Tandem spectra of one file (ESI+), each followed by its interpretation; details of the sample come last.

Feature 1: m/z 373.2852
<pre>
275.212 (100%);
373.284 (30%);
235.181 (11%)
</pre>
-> Ion C23H37N2O2+, likely [M+H]+ of C23H36N2O2; structure open. Confidence 0.91. Elutes at 2039 s.
Peak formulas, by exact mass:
  235.181 C14H23N2O+
  275.212 C17H27N2O+ (loss of C6H10O)
  373.284 precursor

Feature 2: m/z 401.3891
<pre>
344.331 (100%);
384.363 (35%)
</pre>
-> Ion C27H49N2+, likely [M+H]+ of C27H48N2; structure open. Confidence 0.85. Elutes at 2069 s.
Peak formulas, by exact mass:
  344.331 C24H42N+ (loss of C3H7N)
  384.363 C27H46N+ (loss of NH3)

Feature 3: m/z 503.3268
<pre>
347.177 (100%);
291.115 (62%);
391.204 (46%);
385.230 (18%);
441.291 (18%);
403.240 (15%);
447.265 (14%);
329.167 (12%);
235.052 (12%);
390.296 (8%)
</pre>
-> Ion C30H48O4P+, likely [M+H]+ of C30H47O4P; structure open. Class: Benzene and substituted derivatives. Confidence 0.94. Elutes at 2079 s.
Ranked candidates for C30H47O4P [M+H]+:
  bis(2,4-ditert-butylphenyl) 2-hydroxyethyl phosphite, CC(C)(C)c1ccc(OP(OCCO)Oc2ccc(C(C)(C)C)cc2C(C)(C)C)c(C(C)(C)C)c1 0.42
  not listed 0.58
Peak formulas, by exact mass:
  235.052 C12H12O3P+
  291.115 C16H20O3P+
  347.177 C20H28O3P+
  391.204 C22H32O4P+
  403.240 C24H36O3P+
  447.265 C26H40O4P+ (loss of C4H8)

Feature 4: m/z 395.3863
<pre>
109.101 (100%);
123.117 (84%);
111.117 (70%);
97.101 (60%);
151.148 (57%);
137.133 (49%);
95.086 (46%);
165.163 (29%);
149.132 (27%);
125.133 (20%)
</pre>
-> Ion C26H51O2+, likely [M+H]+ of C26H50O2; structure open. Confidence 0.81. Elutes at 2098 s.
Peak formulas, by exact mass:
  95.086 C7H11+
  97.101 C7H13+
  109.101 C8H13+
  111.117 C8H15+
  123.117 C9H15+
  125.133 C9H17+
  137.133 C10H17+
  149.132 C11H17+
  151.148 C11H19+
  165.163 C12H21+

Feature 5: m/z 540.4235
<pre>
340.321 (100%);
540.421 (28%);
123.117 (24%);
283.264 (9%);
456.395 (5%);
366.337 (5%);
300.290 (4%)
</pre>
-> Ion C31H58NO6+, likely [M+H]+ of C31H57NO6; structure open. Confidence 0.92. Elutes at 2105 s.
Ranked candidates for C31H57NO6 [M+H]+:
  CCCCCCCCCCCCCCCC(=O)OCCN1C(C)(C)CC(OC(=O)CCC(=O)O)CC1(C)C (in silico) 0.22
  not listed 0.78
Peak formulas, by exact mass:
  123.117 C9H15+
  283.264 C18H35O2+
  300.290 C18H38NO2+
  340.321 C21H42NO2+
  366.337 C23H44NO2+
  540.421 precursor

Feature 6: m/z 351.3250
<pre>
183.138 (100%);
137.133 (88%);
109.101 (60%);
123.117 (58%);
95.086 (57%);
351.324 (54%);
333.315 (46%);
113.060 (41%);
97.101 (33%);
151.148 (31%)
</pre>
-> Composition C23H43O2+; not identified further. Confidence 0.98. Elutes at 2114 s.
Peak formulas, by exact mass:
  95.086 C7H11+
  97.101 C7H13+
  109.101 C8H13+
  113.060 C6H9O2+
  123.117 C9H15+
  137.133 C10H17+
  151.148 C11H19+
  183.138 C11H19O2+
  333.315 C23H41O+ (loss of H2O)
  351.324 precursor

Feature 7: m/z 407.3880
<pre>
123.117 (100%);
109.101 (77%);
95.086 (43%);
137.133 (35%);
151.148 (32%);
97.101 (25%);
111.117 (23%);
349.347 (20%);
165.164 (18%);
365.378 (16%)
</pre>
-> Ion C27H51O2+, likely [M+H]+ of C27H50O2; structure open. Confidence 0.91. Elutes at 2142 s.
Peak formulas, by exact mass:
  95.086 C7H11+
  97.101 C7H13+
  109.101 C8H13+
  111.117 C8H15+
  123.117 C9H15+
  137.133 C10H17+
  151.148 C11H19+
  165.164 C12H21+
  349.347 C24H45O+ (loss of C3H6O)
  365.378 C25H49O+ (loss of C2H2O)

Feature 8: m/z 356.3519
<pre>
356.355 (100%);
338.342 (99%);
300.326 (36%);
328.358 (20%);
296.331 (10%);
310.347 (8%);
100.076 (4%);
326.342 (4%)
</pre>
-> Ion C22H46NO2+, likely [M+H]+ of C22H45NO2; structure open. Confidence 0.97. Elutes at 2149 s.
Peak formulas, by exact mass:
  100.076 C5H10NO+
  296.331 C20H42N+ (loss of C2H4O2)
  300.326 C19H42NO+ (loss of C3H4O)
  310.347 C21H44N+ (loss of CH2O2)
  326.342 C21H44NO+ (loss of CH2O)
  328.358 C21H46NO+ (loss of CO)
  338.342 C22H44NO+ (loss of H2O)
  356.355 precursor

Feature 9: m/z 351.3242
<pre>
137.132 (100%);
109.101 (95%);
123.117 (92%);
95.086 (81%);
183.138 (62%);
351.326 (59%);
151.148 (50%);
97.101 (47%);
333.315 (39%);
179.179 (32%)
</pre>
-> Composition C23H43O2+; not identified further. Confidence 0.98. Elutes at 2176 s.
Peak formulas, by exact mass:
  95.086 C7H11+
  97.101 C7H13+
  109.101 C8H13+
  123.117 C9H15+
  137.132 C10H17+
  151.148 C11H19+
  179.179 C13H23+
  183.138 C11H19O2+
  333.315 C23H41O+ (loss of H2O)
  351.326 precursor

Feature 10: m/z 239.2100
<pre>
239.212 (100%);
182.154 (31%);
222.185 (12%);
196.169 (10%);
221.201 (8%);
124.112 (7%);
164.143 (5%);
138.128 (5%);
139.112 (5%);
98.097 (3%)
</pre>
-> Composition C14H27N2O+; not identified further. Confidence 0.95. Elutes at 2209 s.
Peak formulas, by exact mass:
  98.097 C6H12N+
  124.112 C8H14N+
  138.128 C9H16N+
  139.112 C9H15O+
  164.143 C11H18N+ (loss of C3H9NO)
  182.154 C11H20NO+ (loss of C3H7N)
  196.169 C12H22NO+ (loss of C2H5N)
  221.201 C14H25N2+ (loss of H2O)
  222.185 C14H24NO+ (loss of NH3)
  239.212 precursor

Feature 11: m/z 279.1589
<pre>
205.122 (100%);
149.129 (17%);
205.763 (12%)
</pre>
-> Composition C16H23O4+; not identified further. Confidence 0.93. Elutes at 2214 s.
Peak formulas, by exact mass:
  205.122 C13H17O2+ (loss of C3H6O2)

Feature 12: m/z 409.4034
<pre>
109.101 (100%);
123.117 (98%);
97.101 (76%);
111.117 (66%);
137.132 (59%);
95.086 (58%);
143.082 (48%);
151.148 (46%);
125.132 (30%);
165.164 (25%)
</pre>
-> Ion C27H53O2+, likely [M+H]+ of C27H52O2; structure open. Confidence 0.93. Elutes at 2224 s.
Peak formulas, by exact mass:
  95.086 C7H11+
  97.101 C7H13+
  109.101 C8H13+
  111.117 C8H15+
  123.117 C9H15+
  125.132 C9H17+
  137.132 C10H17+
  151.148 C11H19+
  165.164 C12H21+

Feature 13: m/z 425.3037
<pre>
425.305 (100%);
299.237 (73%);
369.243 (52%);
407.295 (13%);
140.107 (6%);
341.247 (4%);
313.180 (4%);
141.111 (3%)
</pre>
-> Composition C28H41O3+; not identified further. Confidence 0.94. Elutes at 2229 s.
Peak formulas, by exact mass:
  299.237 C21H31O+
  313.180 C20H25O3+
  341.247 C23H33O2+ (loss of C5H8O)
  369.243 C24H33O3+ (loss of C4H8)
  407.295 C28H39O2+ (loss of H2O)
  425.305 precursor

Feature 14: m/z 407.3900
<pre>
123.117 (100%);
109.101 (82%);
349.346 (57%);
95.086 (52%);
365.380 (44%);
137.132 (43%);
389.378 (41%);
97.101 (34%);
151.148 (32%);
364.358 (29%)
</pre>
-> Ion C27H51O2+, likely [M+H]+ of C27H50O2; structure open. Confidence 0.90. Elutes at 2233 s.
Peak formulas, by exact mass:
  95.086 C7H11+
  97.101 C7H13+
  109.101 C8H13+
  123.117 C9H15+
  137.132 C10H17+
  151.148 C11H19+
  349.346 C24H45O+ (loss of C3H6O)
  365.380 C25H49O+ (loss of C2H2O)
  389.378 C27H49O+ (loss of H2O)

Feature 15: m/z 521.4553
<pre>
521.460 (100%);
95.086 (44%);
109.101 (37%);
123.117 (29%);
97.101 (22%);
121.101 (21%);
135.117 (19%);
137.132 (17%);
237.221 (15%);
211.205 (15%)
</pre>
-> Ion C33H61O4+, likely [M+H-H2O]+ of C33H62O5; structure open. Class: Glycerolipids. Confidence 0.94. Elutes at 2256 s.
Peak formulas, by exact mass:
  95.086 C7H11+
  97.101 C7H13+
  109.101 C8H13+
  121.101 C9H13+
  123.117 C9H15+
  135.117 C10H15+
  137.132 C10H17+
  211.205 C14H27O+
  237.221 C16H29O+
  521.460 precursor

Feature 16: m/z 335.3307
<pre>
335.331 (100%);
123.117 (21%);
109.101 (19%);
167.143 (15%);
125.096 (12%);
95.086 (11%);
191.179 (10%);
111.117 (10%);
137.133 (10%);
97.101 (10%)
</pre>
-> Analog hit: Lactobacillic acid | CCCCCCC1CC1CCCCCCCCCC(=O)O | [M+H-H2O]+ | delta +56.0626 | +C4H8. That gives C23H43O+. Treat the relationship as a lead only. Elutes at 2265 s.
Peak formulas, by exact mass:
  95.086 C7H11+
  97.101 C7H13+
  109.101 C8H13+
  111.117 C8H15+
  123.117 C9H15+
  125.096 C8H13O+
  137.133 C10H17+
  167.143 C11H19O+
  191.179 C14H23+
  335.331 precursor

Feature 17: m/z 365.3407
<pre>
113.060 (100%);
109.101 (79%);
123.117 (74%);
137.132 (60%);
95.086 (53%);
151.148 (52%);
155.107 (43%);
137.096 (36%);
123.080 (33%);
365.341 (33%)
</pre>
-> Composition C24H45O2+; not identified further. Confidence 0.96. Elutes at 2278 s.
Peak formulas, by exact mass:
  95.086 C7H11+
  109.101 C8H13+
  113.060 C6H9O2+
  123.080 C8H11O+
  123.117 C9H15+
  137.096 C9H13O+
  137.132 C10H17+
  151.148 C11H19+
  155.107 C9H15O2+
  365.341 precursor

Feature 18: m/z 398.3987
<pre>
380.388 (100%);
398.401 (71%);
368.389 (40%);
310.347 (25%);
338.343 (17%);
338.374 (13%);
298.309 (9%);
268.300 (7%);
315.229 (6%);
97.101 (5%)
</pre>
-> Ion C25H52NO2+, likely [M+H]+ of C25H51NO2; structure open. Confidence 0.94. Elutes at 2306 s.
Peak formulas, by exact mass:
  97.101 C7H13+
  268.300 C18H38N+
  298.309 C19H40NO+
  310.347 C21H44N+ (loss of C4H8O2)
  338.343 C22H44NO+ (loss of C3H8O)
  368.389 C24H50NO+ (loss of CH2O)
  380.388 C25H50NO+ (loss of H2O)
  398.401 precursor

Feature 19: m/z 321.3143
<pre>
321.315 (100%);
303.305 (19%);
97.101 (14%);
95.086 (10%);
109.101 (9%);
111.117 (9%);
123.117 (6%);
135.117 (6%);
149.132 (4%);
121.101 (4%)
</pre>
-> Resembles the [M+H-H2O]+ spectrum of Lactobacillic acid (CCCCCCC1CC1CCCCCCCCCC(=O)O, m/z 279.2682); the precursor differs by +C3H6. That gives C22H41O+. Elutes at 2360 s.
Peak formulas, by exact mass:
  95.086 C7H11+
  97.101 C7H13+
  109.101 C8H13+
  111.117 C8H15+
  121.101 C9H13+
  123.117 C9H15+
  135.117 C10H15+
  149.132 C11H17+
  303.305 C22H39+ (loss of H2O)
  321.315 precursor

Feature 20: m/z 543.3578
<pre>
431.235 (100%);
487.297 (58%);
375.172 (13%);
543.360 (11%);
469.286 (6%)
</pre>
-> Ion C33H52O4P+, likely [M+H]+ of C33H51O4P; structure open. Confidence 0.91. Elutes at 2371 s.
Ranked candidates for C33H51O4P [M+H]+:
  CCC(C)OP1(=O)Oc2c(cc(C(C)(C)C)cc2C(C)(C)C)Cc2cc(C(C)(C)C)cc(C(C)(C)C)c2O1 0.14
  not listed 0.86
Peak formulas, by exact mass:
  375.172 C21H28O4P+
  431.235 C25H36O4P+
  469.286 C29H42O3P+ (loss of C4H10O)
  487.297 C29H44O4P+ (loss of C4H8)
  543.360 precursor

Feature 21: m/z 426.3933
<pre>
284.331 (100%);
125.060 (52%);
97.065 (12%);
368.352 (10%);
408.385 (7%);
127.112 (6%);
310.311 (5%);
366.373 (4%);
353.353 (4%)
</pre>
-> Ion C26H52NO3+, likely [M+H]+ of C26H51NO3; structure open. Confidence 0.94. Elutes at 2400 s.
Peak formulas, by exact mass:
  97.065 C6H9O+
  125.060 C7H9O2+
  127.112 C8H15O+
  284.331 C19H42N+
  310.311 C20H40NO+
  366.373 C24H48NO+ (loss of C2H4O2)
  368.352 C23H46NO2+ (loss of C3H6O)
  408.385 C26H50NO2+ (loss of H2O)

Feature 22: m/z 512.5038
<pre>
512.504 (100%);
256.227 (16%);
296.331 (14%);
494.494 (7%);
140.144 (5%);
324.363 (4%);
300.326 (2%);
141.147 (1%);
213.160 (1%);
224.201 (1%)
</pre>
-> Ion C32H66NO3+, likely [M+H]+ of C32H65NO3; structure open. Confidence 0.87. Elutes at 2409 s.
Peak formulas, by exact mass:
  140.144 C9H18N+
  224.201 C14H26NO+
  256.227 C15H30NO2+
  296.331 C20H42N+
  300.326 C19H42NO+
  324.363 C22H46N+
  494.494 C32H64NO2+ (loss of H2O)
  512.504 precursor

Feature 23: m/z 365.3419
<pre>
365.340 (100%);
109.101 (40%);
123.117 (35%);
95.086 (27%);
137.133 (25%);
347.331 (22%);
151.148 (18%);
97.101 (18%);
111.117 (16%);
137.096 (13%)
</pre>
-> Ion C24H45O2+, likely [M+H]+ of C24H44O2; structure open. Confidence 0.91. Elutes at 2411 s.
Peak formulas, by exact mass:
  95.086 C7H11+
  97.101 C7H13+
  109.101 C8H13+
  111.117 C8H15+
  123.117 C9H15+
  137.096 C9H13O+
  137.133 C10H17+
  151.148 C11H19+
  347.331 C24H43O+ (loss of H2O)
  365.340 precursor

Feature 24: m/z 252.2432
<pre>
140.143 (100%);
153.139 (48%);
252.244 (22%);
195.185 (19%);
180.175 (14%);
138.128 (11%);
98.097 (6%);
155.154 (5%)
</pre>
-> Ion C15H30N3+, likely [M+H]+ of C15H29N3; structure open. Confidence 0.98. Elutes at 2431 s.
Peak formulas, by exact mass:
  98.097 C6H12N+
  138.128 C9H16N+
  140.143 C9H18N+
  153.139 C9H17N2+ (loss of C6H13N)
  155.154 C9H19N2+ (loss of C6H11N)
  180.175 C12H22N+ (loss of C3H8N2)
  195.185 C12H23N2+ (loss of C3H7N)
  252.244 precursor

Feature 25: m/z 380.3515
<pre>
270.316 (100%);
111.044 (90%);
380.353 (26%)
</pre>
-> Ion C24H46NO2+, likely [M+H]+ of C24H45NO2; structure open. Confidence 0.92. Elutes at 2473 s.
Ranked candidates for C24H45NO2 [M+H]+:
  CCCCCCCCCCCCCCCCCCNCc1ccc(CO)o1 (in silico) 0.23
  not listed 0.77
Peak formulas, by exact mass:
  111.044 C6H7O2+
  270.316 C18H40N+
  380.353 precursor

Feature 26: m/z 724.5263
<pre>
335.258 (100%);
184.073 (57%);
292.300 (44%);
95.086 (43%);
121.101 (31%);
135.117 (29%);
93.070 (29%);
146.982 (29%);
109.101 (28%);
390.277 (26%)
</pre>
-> Composition C41H75NO7P+; not identified further. Confidence 0.99. Elutes at 2655 s.
Peak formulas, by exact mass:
  93.070 C7H9+
  95.086 C7H11+
  109.101 C8H13+
  121.101 C9H13+
  135.117 C10H15+
  184.073 C5H15NO4P+
  292.300 C20H38N+
  335.258 C21H35O3+
  390.277 C20H41NO4P+

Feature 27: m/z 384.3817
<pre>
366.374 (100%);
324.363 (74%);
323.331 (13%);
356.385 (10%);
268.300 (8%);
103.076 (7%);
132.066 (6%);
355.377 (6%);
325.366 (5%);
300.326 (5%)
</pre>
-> Ion C24H50NO2+, likely [M+H]+ of C24H49NO2; structure open. Confidence 0.87. Elutes at 2705 s.
Peak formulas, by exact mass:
  103.076 C5H11O2+
  268.300 C18H38N+
  300.326 C19H42NO+ (loss of C5H8O)
  323.331 C22H43O+ (loss of C2H7NO)
  324.363 C22H46N+ (loss of C2H4O2)
  366.374 C24H48NO+ (loss of H2O)

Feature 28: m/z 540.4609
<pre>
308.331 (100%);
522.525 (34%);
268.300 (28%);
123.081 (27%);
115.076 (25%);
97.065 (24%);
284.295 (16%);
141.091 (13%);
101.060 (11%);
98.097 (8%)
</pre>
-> Composition C32H62NO5+; not identified further. Confidence 0.93. Elutes at 2709 s.
Peak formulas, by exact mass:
  97.065 C6H9O+
  98.097 C6H12N+
  101.060 C5H9O2+
  115.076 C6H11O2+
  123.081 C8H11O+
  141.091 C8H13O2+
  268.300 C18H38N+
  284.295 C18H38NO+
  308.331 C21H42N+

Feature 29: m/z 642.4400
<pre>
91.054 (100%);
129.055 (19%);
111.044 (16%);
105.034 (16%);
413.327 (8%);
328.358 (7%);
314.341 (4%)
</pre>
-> Ion C38H60NO7+, likely [M+NH4]+ of C38H56O7; structure open. Confidence 0.96. Elutes at 2718 s.
Ranked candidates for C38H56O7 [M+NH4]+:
  CCCCCCCCCCCCCCCCCC(=O)OCC(O)C1OC(c2ccccc2)OC2COC(c3ccccc3)OC21 0.07
  CC(C)CCCCCCCCCCCCCCC(=O)OCC(O)C1OC(c2ccccc2)OC2COC(c3ccccc3)OC21 0.04
  not listed 0.89
Peak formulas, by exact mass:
  91.054 C7H7+
  105.034 C7H5O+
  111.044 C6H7O2+
  129.055 C6H9O3+
  314.341 C20H44NO+
  328.358 C21H46NO+
  413.327 C24H45O5+

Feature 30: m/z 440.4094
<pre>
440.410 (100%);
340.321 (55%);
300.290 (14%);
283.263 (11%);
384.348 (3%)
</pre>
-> Ion C27H54NO3+, likely [M+H]+ of C27H53NO3; structure open. Confidence 0.94. Elutes at 2729 s.
Ranked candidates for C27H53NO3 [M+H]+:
  CCCCCCCCCCCCCCCC(=O)OCCN1C(C)(C)CC(O)CC1(C)C (in silico) 0.20
  not listed 0.80
Peak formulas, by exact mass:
  283.263 C18H35O2+
  300.290 C18H38NO2+
  340.321 C21H42NO2+
  384.348 C23H46NO3+ (loss of C4H8)
  440.410 precursor

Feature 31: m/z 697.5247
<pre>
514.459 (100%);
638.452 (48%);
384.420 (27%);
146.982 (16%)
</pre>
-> [M+Na]+ of SM 32:1;O2, C37H75N2O6P. Confidence 0.96. Elutes at 2760 s.
Peak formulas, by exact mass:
  146.982 C2H5NaO4P+
  384.420 C25H54NO+
  638.452 C34H66NNaO6P+ (loss of C3H9N)

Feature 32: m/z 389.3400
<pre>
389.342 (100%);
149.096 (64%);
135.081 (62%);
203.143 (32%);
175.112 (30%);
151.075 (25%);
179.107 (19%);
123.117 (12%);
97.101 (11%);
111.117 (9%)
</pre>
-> Ion formula probably C26H45O2+. Confidence 0.77. Elutes at 2805 s.
Peak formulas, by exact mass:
  97.101 C7H13+
  111.117 C8H15+
  123.117 C9H15+
  135.081 C9H11O+
  149.096 C10H13O+
  151.075 C9H11O2+
  175.112 C12H15O+
  179.107 C11H15O2+
  203.143 C14H19O+
  389.342 precursor

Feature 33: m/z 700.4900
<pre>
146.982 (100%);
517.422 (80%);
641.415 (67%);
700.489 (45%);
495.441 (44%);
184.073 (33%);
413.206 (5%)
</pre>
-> Tentative: PC 28:0 (C36H72NO8P, [M+Na]+). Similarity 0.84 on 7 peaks. Elutes at 2809 s.
Peak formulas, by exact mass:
  146.982 C2H5NaO4P+
  413.206 C19H35NaO6P+
  641.415 C33H63NaO8P+ (loss of C3H9N)
  700.489 precursor

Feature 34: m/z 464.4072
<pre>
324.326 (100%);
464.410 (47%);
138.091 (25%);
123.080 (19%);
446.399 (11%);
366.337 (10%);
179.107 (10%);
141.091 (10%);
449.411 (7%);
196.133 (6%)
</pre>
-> Ion C29H54NO3+, likely [M+H]+ of C29H53NO3; structure open. Confidence 0.82. Elutes at 2869 s.
Peak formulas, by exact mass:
  123.080 C8H11O+
  138.091 C8H12NO+
  141.091 C8H13O2+
  179.107 C11H15O2+
  196.133 C11H18NO2+
  324.326 C21H42NO+
  366.337 C23H44NO2+ (loss of C6H10O)
  446.399 C29H52NO2+ (loss of H2O)
  464.410 precursor

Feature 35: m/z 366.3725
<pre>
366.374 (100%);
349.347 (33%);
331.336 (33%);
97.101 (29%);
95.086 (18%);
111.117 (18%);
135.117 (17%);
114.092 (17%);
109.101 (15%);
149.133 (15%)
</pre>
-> Ion C24H48NO+, likely [M+H]+ of C24H47NO; structure open. Class: Fatty Acyls. Confidence 0.98. Elutes at 2887 s.
Peak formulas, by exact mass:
  95.086 C7H11+
  97.101 C7H13+
  109.101 C8H13+
  111.117 C8H15+
  114.092 C6H12NO+
  135.117 C10H15+
  149.133 C11H17+
  331.336 C24H43+ (loss of H2O + NH3)
  349.347 C24H45O+ (loss of NH3)
  366.374 precursor

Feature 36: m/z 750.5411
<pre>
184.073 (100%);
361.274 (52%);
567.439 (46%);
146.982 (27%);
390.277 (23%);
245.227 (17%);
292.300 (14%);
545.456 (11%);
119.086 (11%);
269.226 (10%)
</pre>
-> Composition C43H77NO7P+; not identified further. Confidence 1.00. Elutes at 2921 s.
Peak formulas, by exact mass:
  119.086 C9H11+
  184.073 C5H15NO4P+
  245.227 C18H29+
  269.226 C20H29+
  292.300 C20H38N+
  361.274 C23H37O3+
  545.456 C35H61O4+

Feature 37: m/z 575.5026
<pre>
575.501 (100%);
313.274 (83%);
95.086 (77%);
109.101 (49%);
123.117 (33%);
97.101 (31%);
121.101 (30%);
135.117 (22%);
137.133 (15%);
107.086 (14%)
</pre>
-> Ion C37H67O4+, likely [M+H-H2O]+ of C37H68O5; structure open. Confidence 0.92. Elutes at 2922 s.
Peak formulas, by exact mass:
  95.086 C7H11+
  97.101 C7H13+
  107.086 C8H11+
  109.101 C8H13+
  121.101 C9H13+
  123.117 C9H15+
  135.117 C10H15+
  137.133 C10H17+
  313.274 C19H37O3+
  575.501 precursor

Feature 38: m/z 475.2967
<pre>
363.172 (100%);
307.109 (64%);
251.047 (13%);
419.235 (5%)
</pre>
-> Ion C28H44O4P+, likely [M+H]+ of C28H43O4P; structure open. Confidence 0.98. Elutes at 2928 s.
Ranked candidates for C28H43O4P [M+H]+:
  bis(2,4-ditert-butylphenyl) hydrogen phosphate, CC(C)(C)c1ccc(OP(=O)(O)Oc2ccc(C(C)(C)C)cc2C(C)(C)C)c(C(C)(C)C)c1 0.35
  not listed 0.65
Peak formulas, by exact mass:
  251.047 C12H12O4P+
  307.109 C16H20O4P+
  363.172 C20H28O4P+
  419.235 C24H36O4P+ (loss of C4H8)

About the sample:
Source: Homo sapiens
Instrument: LTQ Orbitrap Velos
Material: primary human airway epithelial cells
Method: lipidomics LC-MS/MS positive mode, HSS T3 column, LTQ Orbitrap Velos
Treatment: icMERS-CoV infection
Time: 12 h
Title: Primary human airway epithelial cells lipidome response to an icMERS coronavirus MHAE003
